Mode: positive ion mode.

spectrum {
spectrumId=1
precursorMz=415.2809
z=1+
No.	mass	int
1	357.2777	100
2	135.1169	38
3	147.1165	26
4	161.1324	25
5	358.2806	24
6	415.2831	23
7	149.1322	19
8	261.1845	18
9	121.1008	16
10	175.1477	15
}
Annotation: Level 2: ChenoDeoxyCholic acid | C24H40O4 | [M+Na]+ | CC(CCC(=O)O)C1CCC2C3C(O)CC4CC(O)CCC4(C)C3CCC12C Alternative with the same formula: Deoxycholic acid (CC(CCC(=O)O)C1CCC2C3CCC4CC(O)CCC4(C)C3CC(O)C12C). Belongs to Lipids and lipid-like molecules / Steroids and steroid derivatives. It comes off at 6.3 min.
Fragment ions: m/z 415.2831 C24H40NaO4+ (precursor); m/z 161.1324 C12H17+; m/z 149.1322 C11H17+; m/z 147.1165 C11H15+; m/z 135.1169 C10H15+; m/z 121.1008 C9H13+

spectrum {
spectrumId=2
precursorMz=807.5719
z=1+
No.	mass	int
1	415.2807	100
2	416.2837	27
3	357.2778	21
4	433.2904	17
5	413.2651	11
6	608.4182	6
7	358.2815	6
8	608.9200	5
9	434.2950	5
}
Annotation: Ion formula C48H80NaO8+; adduct and structure open. Estimated probability 1.00. It comes off at 6.7 min.

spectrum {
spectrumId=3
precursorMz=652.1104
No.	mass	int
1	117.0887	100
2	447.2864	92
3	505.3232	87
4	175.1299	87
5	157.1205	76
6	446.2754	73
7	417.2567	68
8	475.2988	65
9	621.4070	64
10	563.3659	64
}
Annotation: Unknown. It comes off at 10.6 min.

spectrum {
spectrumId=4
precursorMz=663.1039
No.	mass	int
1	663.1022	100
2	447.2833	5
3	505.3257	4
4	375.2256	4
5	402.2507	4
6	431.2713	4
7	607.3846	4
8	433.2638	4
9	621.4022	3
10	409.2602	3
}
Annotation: Unassigned. It comes off at 11.3 min.

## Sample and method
Organism: Rattus norvegicus
Acquired on: impact
Preparation in this study: Cecal contents weighed and extracted with added solvent in deep-well plate; C18 reversed-phase UHPLC, Bruker maXis Impact, positive mode LC-MS/MS.
Method: C18 reversed-phase UHPLC, positive mode, Bruker maXis Impact
Material: cecal content
Tags: GNPS, Metabolomics
Accession: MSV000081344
